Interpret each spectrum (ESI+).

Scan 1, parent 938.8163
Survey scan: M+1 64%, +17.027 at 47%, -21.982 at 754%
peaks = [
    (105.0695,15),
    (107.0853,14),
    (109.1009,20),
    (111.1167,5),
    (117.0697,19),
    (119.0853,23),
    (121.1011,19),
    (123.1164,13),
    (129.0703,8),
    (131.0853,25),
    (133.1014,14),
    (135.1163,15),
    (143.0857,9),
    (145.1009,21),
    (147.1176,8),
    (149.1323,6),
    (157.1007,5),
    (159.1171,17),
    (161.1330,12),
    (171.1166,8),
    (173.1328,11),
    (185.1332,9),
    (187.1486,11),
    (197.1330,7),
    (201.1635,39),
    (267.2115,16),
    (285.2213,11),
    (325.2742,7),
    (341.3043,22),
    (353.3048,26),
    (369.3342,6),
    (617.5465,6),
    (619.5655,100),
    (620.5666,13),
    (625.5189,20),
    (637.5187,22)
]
Ion C60H108NO6+, likely [M+NH4]+ of C60H104O6; structure open. RT 21.1 min. Collision energy 30.
Peaks:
- m/z 637.5187 C42H69O4+
- m/z 625.5189 C41H69O4+
- m/z 619.5655 C40H75O4+
- m/z 353.3048 C22H41O3+
- m/z 341.3043 C21H41O3+
- m/z 285.2213 C20H29O+
- m/z 201.1635 C15H21+
- m/z 197.1330 C15H17+
- m/z 187.1486 C14H19+
- m/z 173.1328 C13H17+
- m/z 171.1166 C13H15+
- m/z 161.1330 C12H17+
- m/z 159.1171 C12H15+
- m/z 157.1007 C12H13+
- m/z 149.1323 C11H17+
- m/z 145.1009 C11H13+
- m/z 143.0857 C11H11+
- m/z 135.1163 C10H15+
- m/z 133.1014 C10H13+
- m/z 131.0853 C10H11+
- m/z 129.0703 C10H9+
- m/z 123.1164 C9H15+
- m/z 121.1011 C9H13+
- m/z 119.0853 C9H11+
- m/z 117.0697 C9H9+
- m/z 111.1167 C8H15+
- m/z 109.1009 C8H13+
- m/z 107.0853 C8H11+
- m/z 105.0695 C8H9+

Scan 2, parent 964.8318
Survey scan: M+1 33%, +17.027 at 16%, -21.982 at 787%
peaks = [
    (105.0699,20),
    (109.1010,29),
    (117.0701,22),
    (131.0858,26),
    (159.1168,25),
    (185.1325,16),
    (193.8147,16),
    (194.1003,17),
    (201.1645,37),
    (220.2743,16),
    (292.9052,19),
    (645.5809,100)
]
Tentative composition C62H110NO6+. RT 21.1 min. Collision energy 30.
Peaks:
- m/z 645.5809 C42H77O4+
- m/z 185.1325 C14H17+
- m/z 159.1168 C12H15+
- m/z 131.0858 C10H11+
- m/z 117.0701 C9H9+
- m/z 109.1010 C8H13+
- m/z 105.0699 C8H9+

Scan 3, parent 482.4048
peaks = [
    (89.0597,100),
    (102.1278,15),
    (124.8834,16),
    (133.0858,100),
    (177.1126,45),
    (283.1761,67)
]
Ion C25H56NO7+, likely [M+NH4]+ of C25H52O7; structure open. RT 21.1 min. Collision energy 30.
Structure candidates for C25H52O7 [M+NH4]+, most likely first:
- 0.28 CCCCCCCCCCCCCOCCOCCOCCOCCOCCOCCO
- 0.06 CCCCCCCCCCCC(C)OCCOCCOCCOCCOCCOCCO (in silico)
- 0.66 something else

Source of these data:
Instrument: Thermo Orbitrap ID-X Tribrid
Study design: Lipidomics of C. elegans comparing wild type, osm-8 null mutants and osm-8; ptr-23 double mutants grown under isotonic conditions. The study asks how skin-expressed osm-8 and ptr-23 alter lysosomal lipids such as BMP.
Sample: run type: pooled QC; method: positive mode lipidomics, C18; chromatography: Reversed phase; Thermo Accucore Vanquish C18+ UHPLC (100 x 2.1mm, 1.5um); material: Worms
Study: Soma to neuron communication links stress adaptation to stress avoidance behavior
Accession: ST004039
